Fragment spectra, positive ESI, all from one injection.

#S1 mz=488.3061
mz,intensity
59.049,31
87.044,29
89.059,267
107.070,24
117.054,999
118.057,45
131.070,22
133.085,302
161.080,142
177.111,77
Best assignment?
C21H46NO11+; most likely C21H42O11 as [M+NH4]+. No structure assigned. Class: Carboxylic acids and derivatives. Estimated probability 1.00. It comes off at 248 s.
Chance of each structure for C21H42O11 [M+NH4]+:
- CCOCCOCCOCCOCCOCCOCCOCCOCCOCC(=O)OC (0.40)
- CCOC(=O)CCOCCOCCOCCOCCOCCOCCOCCOCCO (0.25)
- none of these (0.35)
Assigned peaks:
- 89.059 C4H9O2+
- 117.054 C5H9O3+
- 133.085 C6H13O3+
- 161.080 C7H13O4+
- 177.111 C8H17O4+

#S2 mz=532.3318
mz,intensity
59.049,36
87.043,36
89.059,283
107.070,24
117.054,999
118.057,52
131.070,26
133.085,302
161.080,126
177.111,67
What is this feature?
C23H50NO12+; most likely C23H46O12 as [M+NH4]+. No structure assigned. Class: Carboxylic acids and derivatives. Estimated probability 0.99. It comes off at 259 s.
Chance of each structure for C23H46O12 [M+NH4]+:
- CCOCCOCCOCCOCCOCCOCCOCCOCCOCCOCC(=O)OC (0.30)
- CCOC(=O)CCOCCOCCOCCOCCOCCOCCOCCOCCOCCO (0.08)
- none of these (0.62)
Assigned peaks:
- 89.059 C4H9O2+
- 117.054 C5H9O3+
- 133.085 C6H13O3+
- 161.080 C7H13O4+
- 177.111 C8H17O4+

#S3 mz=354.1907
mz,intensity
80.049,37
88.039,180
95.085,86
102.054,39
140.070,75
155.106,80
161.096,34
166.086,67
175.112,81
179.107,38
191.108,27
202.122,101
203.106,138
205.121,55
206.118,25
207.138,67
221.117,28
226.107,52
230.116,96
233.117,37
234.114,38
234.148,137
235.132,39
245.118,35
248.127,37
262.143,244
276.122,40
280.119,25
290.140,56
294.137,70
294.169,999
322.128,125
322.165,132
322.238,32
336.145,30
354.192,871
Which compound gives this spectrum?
C18H28NO6+; most likely C18H27NO6 as [M+H]+. No structure assigned. Estimated probability 0.94. It comes off at 295 s.
Chance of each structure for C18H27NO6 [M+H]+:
- COC(=O)CC1C(C(C)=CC=CC(C)C(=O)OC)CNC1C(=O)OC (in silico) (0.12)
- none of these (0.88)
Assigned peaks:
- 88.039 C3H6NO2+
- 95.085 C7H11+
- 140.070 C7H10NO2+
- 155.106 C9H15O2+
- 166.086 C9H12NO2+
- 175.112 C12H15O+
- 202.122 C13H16NO+
- 203.106 C13H15O2+
- 205.121 C13H17O2+
- 207.138 C13H19O2+
- 226.107 C11H16NO4+
- 234.148 C14H20NO2+
- 262.143 C15H20NO3+
- 276.122 C15H18NO4+
- 294.169 C16H24NO4+
- 354.192 C18H28NO6+ precursor

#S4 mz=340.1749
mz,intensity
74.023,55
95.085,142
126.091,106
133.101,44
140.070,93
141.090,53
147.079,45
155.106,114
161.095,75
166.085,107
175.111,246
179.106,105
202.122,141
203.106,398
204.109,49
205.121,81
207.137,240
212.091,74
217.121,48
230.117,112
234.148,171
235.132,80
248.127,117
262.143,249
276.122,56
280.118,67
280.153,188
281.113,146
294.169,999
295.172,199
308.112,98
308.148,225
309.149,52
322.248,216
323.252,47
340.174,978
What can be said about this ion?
C17H26NO6+; most likely C17H25NO6 as [M+H]+. No structure assigned. Class: Carboxylic acids and derivatives. Estimated probability 0.96. It comes off at 271 s.
Assigned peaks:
- 74.023 C2H4NO2+
- 95.085 C7H11+
- 126.091 C7H12NO+
- 133.101 C10H13+
- 140.070 C7H10NO2+
- 141.090 C8H13O2+
- 147.079 C10H11O+
- 155.106 C9H15O2+
- 161.095 C11H13O+
- 166.085 C9H12NO2+
- 175.111 C12H15O+
- 179.106 C11H15O2+
- 202.122 C13H16NO+
- 203.106 C13H15O2+
- 205.121 C13H17O2+
- 207.137 C13H19O2+
- 212.091 C10H14NO4+
- 217.121 C14H17O2+
- 230.117 C14H16NO2+
- 234.148 C14H20NO2+
- 235.132 C14H19O3+
- 248.127 C14H18NO3+
- 262.143 C15H20NO3+
- 276.122 C15H18NO4+
- 280.153 C15H22NO4+
- 294.169 C16H24NO4+
- 308.148 C16H22NO5+
- 340.174 C17H26NO6+ precursor

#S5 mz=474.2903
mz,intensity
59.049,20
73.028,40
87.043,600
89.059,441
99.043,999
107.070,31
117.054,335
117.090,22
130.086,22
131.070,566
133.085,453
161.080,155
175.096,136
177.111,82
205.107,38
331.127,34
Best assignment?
C20H44NO11+; most likely C20H40O11 as [M+NH4]+. No structure assigned. Estimated probability 0.98. It comes off at 265 s.
Chance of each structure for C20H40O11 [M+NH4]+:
- COC(=O)CCOCCOCCOCCOCCOCCOCCOCCOCCO (0.45)
- none of these (0.55)
Assigned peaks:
- 73.028 C3H5O2+
- 87.043 C4H7O2+
- 89.059 C4H9O2+
- 99.043 C5H7O2+
- 117.054 C5H9O3+
- 131.070 C6H11O3+
- 133.085 C6H13O3+
- 161.080 C7H13O4+
- 175.096 C8H15O4+
- 177.111 C8H17O4+

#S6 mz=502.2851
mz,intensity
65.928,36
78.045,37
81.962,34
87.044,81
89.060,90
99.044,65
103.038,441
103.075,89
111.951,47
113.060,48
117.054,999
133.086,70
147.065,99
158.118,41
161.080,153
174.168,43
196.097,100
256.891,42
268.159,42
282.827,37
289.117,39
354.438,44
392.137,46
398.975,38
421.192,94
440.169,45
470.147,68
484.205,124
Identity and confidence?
C21H44NO12+; most likely C21H40O12 as [M+NH4]+. No structure assigned. Estimated probability 0.92. It comes off at 253 s.
Chance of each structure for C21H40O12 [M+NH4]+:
- COC(=O)CCOCCOCCOCCOCCOCCOCCOCCOCC(=O)OC (0.12)
- CCOC(=O)COCCOCCOCCOCCOCCOCCOCCOCC(=O)OC (in silico) (0.11)
- COC(=O)CCOCCOCCOCCOCCOCCOCCOCCOCCC(=O)O (0.06)
- CCOC(=O)CCOCCOCCOCCOCCOCCOCCOCCOCC(=O)O (0.04)
- none of these (0.67)
Assigned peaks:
- 87.044 C4H7O2+
- 89.060 C4H9O2+
- 99.044 C5H7O2+
- 103.038 C4H7O3+
- 103.075 C5H11O2+
- 113.060 C6H9O2+
- 117.054 C5H9O3+
- 133.086 C6H13O3+
- 147.065 C6H11O4+
- 161.080 C7H13O4+

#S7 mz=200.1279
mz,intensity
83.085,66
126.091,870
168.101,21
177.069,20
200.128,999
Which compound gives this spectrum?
C10H18NO3+; most likely C10H17NO3 as [M+H]+. No structure assigned. Estimated probability 0.96. It comes off at 288 s.
Assigned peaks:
- 83.085 C6H11+
- 126.091 C7H12NO+
- 200.128 C10H18NO3+ precursor

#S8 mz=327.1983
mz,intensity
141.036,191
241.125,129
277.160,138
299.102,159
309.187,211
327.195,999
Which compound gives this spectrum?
The ion is C18H31O3S+. Estimated probability 0.96. It comes off at 275 s.
Chance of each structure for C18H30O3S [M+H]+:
- COC(=O)CC1CCCC12OC1CC(C)CCC1C(C)(C)S2 (0.15)
- none of these (0.85)
Assigned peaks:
- 141.036 C7H9OS+
- 241.125 C13H21O2S+
- 277.160 C17H25OS+
- 309.187 C18H29O2S+
- 327.195 C18H31O3S+ precursor

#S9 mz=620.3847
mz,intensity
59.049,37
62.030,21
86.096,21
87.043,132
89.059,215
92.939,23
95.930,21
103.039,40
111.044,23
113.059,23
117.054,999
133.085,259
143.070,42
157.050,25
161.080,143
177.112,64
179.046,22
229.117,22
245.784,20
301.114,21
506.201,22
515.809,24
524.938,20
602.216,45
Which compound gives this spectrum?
C27H58NO14+; most likely C27H54O14 as [M+NH4]+. No structure assigned. Class: Carboxylic acids and derivatives. Estimated probability 0.97. It comes off at 279 s.
Chance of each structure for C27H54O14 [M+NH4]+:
- CCOCCOCCOCCOCCOCCOCCOCCOCCOCCOCCOCCOCC(=O)OC (0.42)
- none of these (0.58)
Assigned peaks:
- 87.043 C4H7O2+
- 89.059 C4H9O2+
- 117.054 C5H9O3+
- 133.085 C6H13O3+
- 143.070 C7H11O3+
- 161.080 C7H13O4+
- 177.112 C8H17O4+

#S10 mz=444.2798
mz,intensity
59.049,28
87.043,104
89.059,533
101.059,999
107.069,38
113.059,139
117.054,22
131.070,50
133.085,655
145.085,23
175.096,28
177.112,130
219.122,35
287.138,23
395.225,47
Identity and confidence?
C19H42NO10+; most likely C19H38O10 as [M+NH4]+. No structure assigned. Estimated probability 0.99. It comes off at 280 s.
Chance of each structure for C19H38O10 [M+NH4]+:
- COC(=O)CCCOCCOCCOCCOCCOCCOCCOCCO (in silico) (0.07)
- CCOC(=O)CCOCCOCCOCCOCCOCCOCCOCCO (0.06)
- none of these (0.87)
Assigned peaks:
- 87.043 C4H7O2+
- 89.059 C4H9O2+
- 101.059 C5H9O2+
- 113.059 C6H9O2+
- 131.070 C6H11O3+
- 133.085 C6H13O3+
- 177.112 C8H17O4+
- 395.225 C18H35O9+

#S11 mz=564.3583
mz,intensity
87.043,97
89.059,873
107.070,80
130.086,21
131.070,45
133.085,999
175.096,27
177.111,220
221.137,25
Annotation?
[M+NH4]+ of C24H50O13. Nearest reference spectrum dodecaethylene glycol, O(CCO)CCOCCOCCOCCOCCOCCOCCOCCOCCOCCOCCO; the fit is partial, so an isomer is as likely. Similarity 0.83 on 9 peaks. It comes off at 240 s.
Assigned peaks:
- 87.043 C4H7O2+
- 89.059 C4H9O2+
- 131.070 C6H11O3+
- 133.085 C6H13O3+
- 175.096 C8H15O4+
- 177.111 C8H17O4+
- 221.137 C10H21O5+

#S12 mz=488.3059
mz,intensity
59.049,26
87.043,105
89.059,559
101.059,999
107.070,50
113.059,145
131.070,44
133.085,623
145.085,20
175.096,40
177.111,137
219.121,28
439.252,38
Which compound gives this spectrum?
C21H46NO11+; most likely C21H42O11 as [M+NH4]+. No structure assigned. Estimated probability 0.97. It comes off at 289 s.
Assigned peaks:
- 87.043 C4H7O2+
- 89.059 C4H9O2+
- 101.059 C5H9O2+
- 107.070 C4H11O3+
- 113.059 C6H9O2+
- 131.070 C6H11O3+
- 133.085 C6H13O3+
- 177.111 C8H17O4+

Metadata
Source given for the study: environmental samples
Instrument: LTQ Orbitrap Elite
Sample: latitude and longitude as deposited: 32.63 N, 117.14 W; material: seawater or river water; method: LC-MS/MS positive mode, LTQ Orbitrap Elite; extract: PPL solid-phase extraction; setting: surf zone
Dataset: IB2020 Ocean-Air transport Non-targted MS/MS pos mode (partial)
